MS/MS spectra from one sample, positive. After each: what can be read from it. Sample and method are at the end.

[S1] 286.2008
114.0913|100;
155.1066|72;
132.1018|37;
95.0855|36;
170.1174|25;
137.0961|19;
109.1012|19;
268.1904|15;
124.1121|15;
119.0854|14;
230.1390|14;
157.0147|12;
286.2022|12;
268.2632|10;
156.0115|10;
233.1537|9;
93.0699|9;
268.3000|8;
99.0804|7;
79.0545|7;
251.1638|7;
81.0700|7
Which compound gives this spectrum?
Ion formula C15H28NO4+; adduct and structure open. (p = 1.00). RT 536 s.
Peak assignments: 79.0545: C6H7+; 81.0700: C6H9+; 93.0699: C7H9+; 95.0855: C7H11+; 99.0804: C6H11O+; 109.1012: C8H13+; 114.0913: C6H12NO+; 119.0854: C9H11+; 124.1121: C8H14N+; 132.1018: C6H14NO2+; 137.0961: C9H13O+; 155.1066: C9H15O2+; 170.1174: C9H16NO2+; 230.1390: C11H20NO4+ loss of C4H8; 233.1537: C15H21O2+ loss of 2 H2O + NH3; 251.1638: C15H23O3+ loss of H2O + NH3; 268.1904: C15H26NO3+ loss of H2O; 286.2022: C15H28NO4+ (precursor)

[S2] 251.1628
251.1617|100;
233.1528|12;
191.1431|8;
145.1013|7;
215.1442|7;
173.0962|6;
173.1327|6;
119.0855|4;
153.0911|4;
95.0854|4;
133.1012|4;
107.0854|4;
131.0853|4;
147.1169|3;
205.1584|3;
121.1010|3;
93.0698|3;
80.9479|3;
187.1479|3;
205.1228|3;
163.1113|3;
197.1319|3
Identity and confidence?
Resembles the [M+H-H2O]+ spectrum of Walleminone (C=C1CC(O)C(O)C(C)C(=O)CC2C1CC2(C)C, m/z 235.1693); the precursor differs by +O. 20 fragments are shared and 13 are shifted. That gives C15H23O3+. The link is tentative. RT 537 s.
Peak assignments: 93.0698: C7H9+; 95.0854: C7H11+; 107.0854: C8H11+; 119.0855: C9H11+; 121.1010: C9H13+; 131.0853: C10H11+; 133.1012: C10H13+; 145.1013: C11H13+; 147.1169: C11H15+; 153.0911: C9H13O2+ loss of C6H10O; 163.1113: C11H15O+ loss of C4H8O2; 173.0962: C12H13O+ loss of C3H10O2; 173.1327: C13H17+ loss of C2H6O3; 191.1431: C13H19O+ loss of C2H4O2; 205.1584: C14H21O+ loss of CH2O2; 215.1442: C15H19O+ loss of 2 H2O; 233.1528: C15H21O2+ loss of H2O; 251.1617: C15H23O3+ (precursor)

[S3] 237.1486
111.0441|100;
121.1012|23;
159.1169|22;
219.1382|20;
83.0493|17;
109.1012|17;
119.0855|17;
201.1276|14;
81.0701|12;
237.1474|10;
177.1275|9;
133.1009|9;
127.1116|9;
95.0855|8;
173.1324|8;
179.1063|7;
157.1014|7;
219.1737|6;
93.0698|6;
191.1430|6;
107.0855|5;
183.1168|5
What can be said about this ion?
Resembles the [M+H]+ spectrum of 7-methylidene-10-oxo-4-propan-2-ylundec-5-enoic acid (C=C(C=CC(CCC(=O)O)C(C)C)CCC(C)=O, m/z 253.1798); the precursor differs by -CH4. (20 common, 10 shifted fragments) Likely C14H20O3, observed as [M+H]+. The formula is firmer than the structure. RT 538 s.
Peak assignments: 81.0701: C6H9+; 93.0698: C7H9+; 95.0855: C7H11+; 107.0855: C8H11+; 109.1012: C8H13+; 111.0441: C6H7O2+; 119.0855: C9H11+; 121.1012: C9H13+; 127.1116: C8H15O+; 133.1009: C10H13+; 157.1014: C12H13+ loss of C2H8O3; 159.1169: C12H15+ loss of C2H6O3; 173.1324: C13H17+ loss of CH2O2 + H2O; 177.1275: C12H17O+ loss of C2H4O2; 179.1063: C11H15O2+ loss of C3H6O; 183.1168: C14H15+ loss of 3 H2O; 201.1276: C14H17O+ loss of 2 H2O; 219.1382: C14H19O2+ loss of H2O; 237.1474: C14H21O3+ (precursor)

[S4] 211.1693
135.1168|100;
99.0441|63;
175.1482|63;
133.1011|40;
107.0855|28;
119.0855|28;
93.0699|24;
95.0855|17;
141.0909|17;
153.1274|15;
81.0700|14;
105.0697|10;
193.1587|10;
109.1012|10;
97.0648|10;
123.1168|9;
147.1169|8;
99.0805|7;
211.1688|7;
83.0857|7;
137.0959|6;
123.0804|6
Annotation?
Ion formula C13H23O2+; adduct and structure open. (p = 1.00). RT 542 s.
Peak assignments: 81.0700: C6H9+; 83.0857: C6H11+; 93.0699: C7H9+; 95.0855: C7H11+; 97.0648: C6H9O+; 99.0441: C5H7O2+; 99.0805: C6H11O+; 105.0697: C8H9+; 107.0855: C8H11+; 109.1012: C8H13+; 123.0804: C8H11O+ loss of C5H12O; 123.1168: C9H15+ loss of C4H8O2; 133.1011: C10H13+ loss of C3H10O2; 135.1168: C10H15+ loss of C3H8O2; 137.0959: C9H13O+ loss of C4H10O; 141.0909: C8H13O2+ loss of C5H10; 147.1169: C11H15+ loss of C2H8O2; 153.1274: C10H17O+ loss of C3H6O; 175.1482: C13H19+ loss of 2 H2O; 193.1587: C13H21O+ loss of H2O; 211.1688: C13H23O2+ (precursor)

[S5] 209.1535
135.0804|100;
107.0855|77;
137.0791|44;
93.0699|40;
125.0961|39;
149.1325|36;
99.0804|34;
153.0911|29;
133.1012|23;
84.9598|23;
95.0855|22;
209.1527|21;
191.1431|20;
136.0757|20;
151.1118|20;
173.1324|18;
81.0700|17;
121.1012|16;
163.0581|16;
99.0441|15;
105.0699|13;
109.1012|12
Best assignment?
Ion formula C13H21O2+; adduct and structure open. (p = 1.00). RT 545 s.
Peak assignments: 81.0700: C6H9+; 93.0699: C7H9+; 95.0855: C7H11+; 99.0441: C5H7O2+; 99.0804: C6H11O+; 105.0699: C8H9+; 107.0855: C8H11+; 109.1012: C8H13+; 121.1012: C9H13+ loss of C4H8O2; 125.0961: C8H13O+ loss of C5H8O; 133.1012: C10H13+ loss of C3H8O2; 135.0804: C9H11O+ loss of C4H10O; 149.1325: C11H17+ loss of C2H4O2; 151.1118: C10H15O+ loss of C3H6O; 153.0911: C9H13O2+ loss of C4H8; 173.1324: C13H17+ loss of 2 H2O; 191.1431: C13H19O+ loss of H2O; 209.1527: C13H21O2+ (precursor)

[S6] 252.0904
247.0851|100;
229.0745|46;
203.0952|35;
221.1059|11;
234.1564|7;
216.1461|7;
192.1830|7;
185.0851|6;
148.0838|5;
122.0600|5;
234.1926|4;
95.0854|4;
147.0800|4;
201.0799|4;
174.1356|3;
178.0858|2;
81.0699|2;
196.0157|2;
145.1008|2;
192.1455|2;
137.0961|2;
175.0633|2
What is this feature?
No annotation. RT 546 s.

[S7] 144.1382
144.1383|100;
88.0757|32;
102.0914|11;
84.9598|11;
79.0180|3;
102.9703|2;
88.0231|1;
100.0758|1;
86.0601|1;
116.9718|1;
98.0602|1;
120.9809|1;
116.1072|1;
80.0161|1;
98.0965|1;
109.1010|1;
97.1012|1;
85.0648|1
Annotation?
Ion C8H18NO+, likely [M+H]+ of C8H17NO; structure open. (p = 0.98). RT 552 s.
Chance of each structure for C8H17NO [M+H]+: Octanamide, CCCCCCCC(N)=O: 0.50; not listed: 0.50
Peak assignments: 88.0757: C4H10NO+ loss of C4H8; 100.0758: C5H10NO+ loss of C3H8; 102.0914: C5H12NO+ loss of C3H6; 144.1383: C8H18NO+ (precursor)

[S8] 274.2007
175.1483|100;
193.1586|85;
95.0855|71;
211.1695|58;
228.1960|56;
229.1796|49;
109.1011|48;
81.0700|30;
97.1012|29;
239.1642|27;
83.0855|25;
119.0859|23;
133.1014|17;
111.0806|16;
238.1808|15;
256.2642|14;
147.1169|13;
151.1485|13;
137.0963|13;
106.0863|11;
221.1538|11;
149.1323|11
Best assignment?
Ion formula C14H28NO4+; adduct and structure open. (p = 1.00). RT 552 s.
Peak assignments: 81.0700: C6H9+; 83.0855: C6H11+; 95.0855: C7H11+; 97.1012: C7H13+; 109.1011: C8H13+; 111.0806: C7H11O+; 119.0859: C9H11+; 133.1014: C10H13+; 137.0963: C9H13O+; 147.1169: C11H15+; 149.1323: C11H17+; 151.1485: C11H19+; 175.1483: C13H19+ loss of CH9NO4; 193.1586: C13H21O+ loss of CH7NO3; 211.1695: C13H23O2+ loss of CH5NO2; 221.1538: C14H21O2+ loss of 2 H2O + NH3; 228.1960: C13H26NO2+ loss of CH2O2; 229.1796: C13H25O3+ loss of CH3NO; 238.1808: C14H24NO2+ loss of 2 H2O; 239.1642: C14H23O3+ loss of H2O + NH3

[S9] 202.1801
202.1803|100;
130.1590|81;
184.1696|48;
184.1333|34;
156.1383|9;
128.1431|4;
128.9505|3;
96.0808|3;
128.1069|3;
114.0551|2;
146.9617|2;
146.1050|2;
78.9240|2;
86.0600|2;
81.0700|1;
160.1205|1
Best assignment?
Ion formula C11H24NO2+; adduct and structure open. (p = 0.99). RT 552 s.
Peak assignments: 128.1431: C8H18N+ loss of C3H6O2; 130.1590: C8H20N+ loss of C3H4O2; 156.1383: C9H18NO+ loss of C2H6O; 184.1696: C11H22NO+ loss of H2O; 202.1803: C11H24NO2+ (precursor)

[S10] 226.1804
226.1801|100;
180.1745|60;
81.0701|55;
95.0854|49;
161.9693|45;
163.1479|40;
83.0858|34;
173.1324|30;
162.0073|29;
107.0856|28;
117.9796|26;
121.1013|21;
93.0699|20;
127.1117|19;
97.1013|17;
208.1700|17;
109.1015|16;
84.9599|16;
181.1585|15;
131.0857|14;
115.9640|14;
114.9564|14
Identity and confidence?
Ion formula C13H24NO2+; adduct and structure open. (p = 1.00). RT 554 s.
Chance of each structure: 13-amino-13-oxotridecanoic acid, NC(=O)CCCCCCCCCCCC(=O)O as [M+H-H2O]+ (in silico): 0.09; azacyclotetradecane-2,14-dione, O=C1CCCCCCCCCCCC(=O)N1 as [M+H]+: 0.05; not listed: 0.86
Peak assignments: 81.0701: C6H9+; 83.0858: C6H11+; 93.0699: C7H9+; 95.0854: C7H11+; 97.1013: C7H13+; 107.0856: C8H11+; 109.1015: C8H13+; 121.1013: C9H13+; 127.1117: C8H15O+ loss of C5H9NO; 131.0857: C10H11+ loss of C3H13NO2; 163.1479: C12H19+ loss of CH5NO2; 173.1324: C13H17+ loss of 2 H2O + NH3; 180.1745: C12H22N+ loss of CH2O2; 181.1585: C12H21O+ loss of CH3NO; 208.1700: C13H22NO+ loss of H2O; 226.1801: C13H24NO2+ (precursor)

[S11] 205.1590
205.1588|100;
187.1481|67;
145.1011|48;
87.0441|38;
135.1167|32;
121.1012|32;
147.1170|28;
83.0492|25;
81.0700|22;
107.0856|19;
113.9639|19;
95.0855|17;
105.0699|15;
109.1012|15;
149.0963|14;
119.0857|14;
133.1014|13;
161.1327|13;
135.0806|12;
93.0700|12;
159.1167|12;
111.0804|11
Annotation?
Ion formula C14H21O+; adduct and structure open. (p = 1.00). RT 556 s.
Peak assignments: 81.0700: C6H9+; 83.0492: C5H7O+; 93.0700: C7H9+; 95.0855: C7H11+; 105.0699: C8H9+; 107.0856: C8H11+ loss of C6H10O; 109.1012: C8H13+ loss of C6H8O; 111.0804: C7H11O+ loss of C7H10; 119.0857: C9H11+ loss of C5H10O; 121.1012: C9H13+ loss of C5H8O; 133.1014: C10H13+ loss of C4H8O; 135.0806: C9H11O+ loss of C5H10; 135.1167: C10H15+ loss of C4H6O; 145.1011: C11H13+ loss of C3H8O; 147.1170: C11H15+ loss of C3H6O; 149.0963: C10H13O+ loss of C4H8; 159.1167: C12H15+ loss of C2H6O; 161.1327: C12H17+ loss of C2H4O; 187.1481: C14H19+ loss of H2O; 205.1588: C14H21O+ (precursor)

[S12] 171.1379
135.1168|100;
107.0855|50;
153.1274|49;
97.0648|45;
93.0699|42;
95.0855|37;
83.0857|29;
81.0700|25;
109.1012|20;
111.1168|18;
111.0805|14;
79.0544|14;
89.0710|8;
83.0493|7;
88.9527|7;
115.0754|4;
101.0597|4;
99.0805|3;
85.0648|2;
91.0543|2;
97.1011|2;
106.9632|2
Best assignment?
Ion C10H19O2+, likely [M+H]+ of C10H18O2; structure open. (p = 0.97). RT 559 s.
Chance of each structure for C10H18O2 [M+H]+: 3-propan-2-ylheptane-2,6-dione, CC(=O)CCC(C(C)=O)C(C)C: 0.21; delta-Decalactone, CCCCCC1CCCC(=O)O1: 0.08; decane-2,9-dione, CC(=O)CCCCCCC(C)=O: 0.04; not listed: 0.67
Peak assignments: 79.0544: C6H7+ loss of C4H12O2; 81.0700: C6H9+ loss of C4H10O2; 83.0493: C5H7O+ loss of C5H12O; 83.0857: C6H11+ loss of C4H8O2; 93.0699: C7H9+ loss of C3H10O2; 95.0855: C7H11+ loss of C3H8O2; 97.0648: C6H9O+ loss of C4H10O; 107.0855: C8H11+ loss of C2H8O2; 109.1012: C8H13+ loss of C2H6O2; 111.0805: C7H11O+ loss of C3H8O; 111.1168: C8H15+ loss of C2H4O2; 115.0754: C6H11O2+ loss of C4H8; 135.1168: C10H15+ loss of 2 H2O; 153.1274: C10H17O+ loss of H2O

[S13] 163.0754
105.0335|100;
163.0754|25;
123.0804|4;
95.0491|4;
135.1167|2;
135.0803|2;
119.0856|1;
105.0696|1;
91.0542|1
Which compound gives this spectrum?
Ion formula C10H11O2+; adduct and structure open. (p = 1.00). RT 560 s.
Peak assignments: 105.0335: C7H5O+ loss of C3H6O; 163.0754: C10H11O2+ (precursor)

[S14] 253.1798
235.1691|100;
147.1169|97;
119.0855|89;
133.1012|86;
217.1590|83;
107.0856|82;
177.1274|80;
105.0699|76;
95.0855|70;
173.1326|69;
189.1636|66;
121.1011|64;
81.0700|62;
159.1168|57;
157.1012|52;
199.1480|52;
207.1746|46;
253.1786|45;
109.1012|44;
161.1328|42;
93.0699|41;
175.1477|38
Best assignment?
Ion formula C15H25O3+; adduct and structure open. (p = 1.00). RT 561 s.
Peak assignments: 81.0700: C6H9+; 93.0699: C7H9+; 95.0855: C7H11+; 105.0699: C8H9+; 107.0856: C8H11+; 109.1012: C8H13+; 119.0855: C9H11+; 121.1011: C9H13+; 133.1012: C10H13+; 147.1169: C11H15+; 157.1012: C12H13+ loss of C3H12O3; 159.1168: C12H15+ loss of C3H10O3; 161.1328: C12H17+ loss of C3H8O3; 173.1326: C13H17+ loss of C2H8O3; 175.1477: C13H19+ loss of C2H6O3; 177.1274: C12H17O+ loss of C3H8O2; 189.1636: C14H21+ loss of CH2O2 + H2O; 199.1480: C15H19+ loss of 3 H2O; 207.1746: C14H23O+ loss of CH2O2; 217.1590: C15H21O+ loss of 2 H2O; 235.1691: C15H23O2+ loss of H2O; 253.1786: C15H25O3+ (precursor)

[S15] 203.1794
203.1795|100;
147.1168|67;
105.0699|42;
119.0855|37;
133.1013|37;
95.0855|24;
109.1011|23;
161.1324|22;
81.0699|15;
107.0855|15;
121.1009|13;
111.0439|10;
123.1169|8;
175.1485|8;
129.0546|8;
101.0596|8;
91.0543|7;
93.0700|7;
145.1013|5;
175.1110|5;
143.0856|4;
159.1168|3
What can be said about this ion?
Ion formula C15H23+; adduct and structure open. (p = 1.00). RT 563 s.
Peak assignments: 81.0699: C6H9+; 91.0543: C7H7+; 93.0700: C7H9+; 95.0855: C7H11+; 105.0699: C8H9+ loss of C7H14; 107.0855: C8H11+ loss of C7H12; 109.1011: C8H13+ loss of C7H10; 119.0855: C9H11+ loss of C6H12; 121.1009: C9H13+ loss of C6H10; 123.1169: C9H15+ loss of C6H8; 133.1013: C10H13+ loss of C5H10; 145.1013: C11H13+ loss of C4H10; 147.1168: C11H15+ loss of C4H8; 159.1168: C12H15+ loss of C3H8; 161.1324: C12H17+ loss of C3H6; 175.1485: C13H19+ loss of C2H4; 203.1795: C15H23+ (precursor)

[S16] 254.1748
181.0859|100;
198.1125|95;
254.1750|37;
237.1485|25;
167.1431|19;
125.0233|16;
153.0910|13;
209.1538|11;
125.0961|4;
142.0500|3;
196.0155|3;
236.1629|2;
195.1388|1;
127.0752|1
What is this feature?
Ion formula C14H24NO3+; adduct and structure open. (p = 0.99). RT 565 s.
Peak assignments: 125.0233: C6H5O3+; 153.0910: C9H13O2+; 167.1431: C11H19O+ loss of C3H5NO2; 181.0859: C10H13O3+ loss of C4H11N; 198.1125: C10H16NO3+ loss of C4H8; 209.1538: C13H21O2+ loss of CH3NO; 237.1485: C14H21O3+ loss of NH3; 254.1750: C14H24NO3+ (precursor)

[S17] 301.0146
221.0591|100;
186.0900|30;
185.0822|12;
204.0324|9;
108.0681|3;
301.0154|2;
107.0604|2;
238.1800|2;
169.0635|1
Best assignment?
Unassigned. RT 568 s.

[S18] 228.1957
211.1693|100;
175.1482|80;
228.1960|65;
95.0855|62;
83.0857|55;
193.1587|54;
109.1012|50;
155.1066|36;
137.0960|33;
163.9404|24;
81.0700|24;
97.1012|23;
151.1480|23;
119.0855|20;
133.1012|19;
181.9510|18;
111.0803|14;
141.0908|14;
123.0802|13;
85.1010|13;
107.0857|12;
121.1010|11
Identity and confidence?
Ion formula C13H26NO2+; adduct and structure open. Likely class: Fatty Acyls. (p = 1.00). RT 569 s.
Peak assignments: 81.0700: C6H9+; 83.0857: C6H11+; 85.1010: C6H13+; 95.0855: C7H11+; 97.1012: C7H13+; 107.0857: C8H11+; 109.1012: C8H13+; 111.0803: C7H11O+; 119.0855: C9H11+; 121.1010: C9H13+; 123.0802: C8H11O+; 133.1012: C10H13+ loss of C3H13NO2; 141.0908: C8H13O2+ loss of C5H13N; 151.1480: C11H19+ loss of C2H7NO2; 155.1066: C9H15O2+ loss of C4H11N; 175.1482: C13H19+ loss of 2 H2O + NH3; 193.1587: C13H21O+ loss of H2O + NH3; 211.1693: C13H23O2+ loss of NH3; 228.1960: C13H26NO2+ (precursor)

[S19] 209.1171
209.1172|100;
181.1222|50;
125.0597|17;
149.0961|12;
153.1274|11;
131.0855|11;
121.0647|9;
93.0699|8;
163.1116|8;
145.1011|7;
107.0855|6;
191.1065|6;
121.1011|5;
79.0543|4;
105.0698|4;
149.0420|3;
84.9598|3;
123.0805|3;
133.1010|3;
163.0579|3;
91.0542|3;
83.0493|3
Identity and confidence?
Ion formula C12H17O3+; adduct and structure open. (p = 0.99). RT 571 s.
Peak assignments: 79.0543: C6H7+; 83.0493: C5H7O+; 91.0542: C7H7+; 93.0699: C7H9+; 105.0698: C8H9+; 107.0855: C8H11+; 121.0647: C8H9O+ loss of C4H8O2; 121.1011: C9H13+ loss of C3H4O3; 123.0805: C8H11O+ loss of C4H6O2; 125.0597: C7H9O2+ loss of C5H8O; 131.0855: C10H11+ loss of C2H6O3; 133.1010: C10H13+ loss of C2H4O3; 145.1011: C11H13+ loss of CH2O2 + H2O; 149.0961: C10H13O+ loss of C2H4O2; 153.1274: C10H17O+ loss of C2O2; 163.1116: C11H15O+ loss of CH2O2; 181.1222: C11H17O2+ loss of CO; 191.1065: C12H15O2+ loss of H2O; 209.1172: C12H17O3+ (precursor)

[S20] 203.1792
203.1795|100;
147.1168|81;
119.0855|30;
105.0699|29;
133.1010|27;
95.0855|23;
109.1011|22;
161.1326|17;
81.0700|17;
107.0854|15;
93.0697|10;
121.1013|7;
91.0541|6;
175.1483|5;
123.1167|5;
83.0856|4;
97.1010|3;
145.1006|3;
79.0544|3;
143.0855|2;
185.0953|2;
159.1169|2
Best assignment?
Ion formula C15H23+; adduct and structure open. (p = 1.00). RT 573 s.
Peak assignments: 81.0700: C6H9+; 83.0856: C6H11+; 91.0541: C7H7+; 93.0697: C7H9+; 95.0855: C7H11+; 97.1010: C7H13+; 105.0699: C8H9+ loss of C7H14; 107.0854: C8H11+ loss of C7H12; 109.1011: C8H13+ loss of C7H10; 119.0855: C9H11+ loss of C6H12; 121.1013: C9H13+ loss of C6H10; 123.1167: C9H15+ loss of C6H8; 133.1010: C10H13+ loss of C5H10; 145.1006: C11H13+ loss of C4H10; 147.1168: C11H15+ loss of C4H8; 161.1326: C12H17+ loss of C3H6; 175.1483: C13H19+ loss of C2H4; 203.1795: C15H23+ (precursor)

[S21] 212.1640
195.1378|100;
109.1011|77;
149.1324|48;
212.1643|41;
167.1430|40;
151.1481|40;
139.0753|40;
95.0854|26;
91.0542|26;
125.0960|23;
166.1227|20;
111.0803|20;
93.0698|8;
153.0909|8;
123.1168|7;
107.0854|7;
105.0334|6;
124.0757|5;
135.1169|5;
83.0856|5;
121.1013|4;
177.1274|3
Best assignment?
Ion formula C12H22NO2+; adduct and structure open. (p = 0.99). RT 575 s.
Peak assignments: 83.0856: C6H11+; 91.0542: C7H7+; 93.0698: C7H9+; 95.0854: C7H11+; 105.0334: C7H5O+; 107.0854: C8H11+; 109.1011: C8H13+; 111.0803: C7H11O+; 123.1168: C9H15+ loss of C3H7NO2; 124.0757: C7H10NO+ loss of C5H12O; 125.0960: C8H13O+ loss of C4H9NO; 135.1169: C10H15+ loss of C2H7NO2; 139.0753: C8H11O2+ loss of C4H11N; 149.1324: C11H17+ loss of CH5NO2; 151.1481: C11H19+ loss of CH3NO2; 153.0909: C9H13O2+ loss of C3H9N; 166.1227: C10H16NO+ loss of C2H6O; 167.1430: C11H19O+ loss of CH3NO; 195.1378: C12H19O2+ loss of NH3; 212.1643: C12H22NO2+ (precursor)

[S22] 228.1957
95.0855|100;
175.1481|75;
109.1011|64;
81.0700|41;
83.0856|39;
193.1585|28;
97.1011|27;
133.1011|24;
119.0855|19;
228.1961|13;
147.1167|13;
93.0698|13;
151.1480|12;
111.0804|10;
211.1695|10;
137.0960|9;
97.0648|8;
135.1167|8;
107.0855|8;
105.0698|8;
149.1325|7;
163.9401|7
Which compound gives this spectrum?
Ion formula C13H26NO2+; adduct and structure open. (p = 1.00). RT 576 s.
Peak assignments: 81.0700: C6H9+; 83.0856: C6H11+; 93.0698: C7H9+; 95.0855: C7H11+; 97.0648: C6H9O+; 97.1011: C7H13+; 105.0698: C8H9+; 107.0855: C8H11+; 109.1011: C8H13+; 111.0804: C7H11O+; 119.0855: C9H11+; 133.1011: C10H13+ loss of C3H13NO2; 135.1167: C10H15+ loss of C3H11NO2; 147.1167: C11H15+ loss of C2H11NO2; 149.1325: C11H17+ loss of C2H9NO2; 151.1480: C11H19+ loss of C2H7NO2; 175.1481: C13H19+ loss of 2 H2O + NH3; 193.1585: C13H21O+ loss of H2O + NH3; 211.1695: C13H23O2+ loss of NH3; 228.1961: C13H26NO2+ (precursor)

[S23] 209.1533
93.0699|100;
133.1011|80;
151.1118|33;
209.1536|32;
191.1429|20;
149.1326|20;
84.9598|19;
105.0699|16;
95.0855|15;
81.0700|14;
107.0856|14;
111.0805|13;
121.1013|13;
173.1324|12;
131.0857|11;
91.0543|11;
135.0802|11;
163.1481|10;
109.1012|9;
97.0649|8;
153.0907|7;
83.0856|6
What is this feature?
Ion formula C13H21O2+; adduct and structure open. (p = 1.00). RT 581 s.
Peak assignments: 81.0700: C6H9+; 83.0856: C6H11+; 91.0543: C7H7+; 93.0699: C7H9+; 95.0855: C7H11+; 97.0649: C6H9O+; 105.0699: C8H9+; 107.0856: C8H11+; 109.1012: C8H13+; 111.0805: C7H11O+ loss of C6H10O; 121.1013: C9H13+ loss of C4H8O2; 131.0857: C10H11+ loss of C3H10O2; 133.1011: C10H13+ loss of C3H8O2; 135.0802: C9H11O+ loss of C4H10O; 149.1326: C11H17+ loss of C2H4O2; 151.1118: C10H15O+ loss of C3H6O; 153.0907: C9H13O2+ loss of C4H8; 163.1481: C12H19+ loss of CH2O2; 173.1324: C13H17+ loss of 2 H2O; 191.1429: C13H19O+ loss of H2O; 209.1536: C13H21O2+ (precursor)

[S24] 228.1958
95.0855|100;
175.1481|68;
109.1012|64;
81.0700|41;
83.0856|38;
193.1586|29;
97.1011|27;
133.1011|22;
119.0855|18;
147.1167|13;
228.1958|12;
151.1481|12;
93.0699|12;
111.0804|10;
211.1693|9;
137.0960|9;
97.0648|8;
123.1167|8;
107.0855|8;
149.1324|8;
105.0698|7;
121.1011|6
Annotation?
Ion formula C13H26NO2+; adduct and structure open. Likely class: Fatty Acyls. (p = 1.00). RT 582 s.
Peak assignments: 81.0700: C6H9+; 83.0856: C6H11+; 93.0699: C7H9+; 95.0855: C7H11+; 97.0648: C6H9O+; 97.1011: C7H13+; 105.0698: C8H9+; 107.0855: C8H11+; 109.1012: C8H13+; 111.0804: C7H11O+; 119.0855: C9H11+; 121.1011: C9H13+; 123.1167: C9H15+; 133.1011: C10H13+ loss of C3H13NO2; 147.1167: C11H15+ loss of C2H11NO2; 149.1324: C11H17+ loss of C2H9NO2; 151.1481: C11H19+ loss of C2H7NO2; 175.1481: C13H19+ loss of 2 H2O + NH3; 193.1586: C13H21O+ loss of H2O + NH3; 211.1693: C13H23O2+ loss of NH3; 228.1958: C13H26NO2+ (precursor)

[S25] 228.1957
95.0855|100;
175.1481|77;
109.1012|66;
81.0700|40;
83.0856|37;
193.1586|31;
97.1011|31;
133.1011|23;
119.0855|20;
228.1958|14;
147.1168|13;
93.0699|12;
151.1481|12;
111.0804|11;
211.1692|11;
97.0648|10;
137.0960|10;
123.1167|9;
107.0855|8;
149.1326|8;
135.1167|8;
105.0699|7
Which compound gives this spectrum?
Ion formula C13H26NO2+; adduct and structure open. (p = 1.00). RT 588 s.
Peak assignments: 81.0700: C6H9+; 83.0856: C6H11+; 93.0699: C7H9+; 95.0855: C7H11+; 97.0648: C6H9O+; 97.1011: C7H13+; 105.0699: C8H9+; 107.0855: C8H11+; 109.1012: C8H13+; 111.0804: C7H11O+; 119.0855: C9H11+; 123.1167: C9H15+; 133.1011: C10H13+ loss of C3H13NO2; 135.1167: C10H15+ loss of C3H11NO2; 147.1168: C11H15+ loss of C2H11NO2; 149.1326: C11H17+ loss of C2H9NO2; 151.1481: C11H19+ loss of C2H7NO2; 175.1481: C13H19+ loss of 2 H2O + NH3; 193.1586: C13H21O+ loss of H2O + NH3; 211.1692: C13H23O2+ loss of NH3; 228.1958: C13H26NO2+ (precursor)
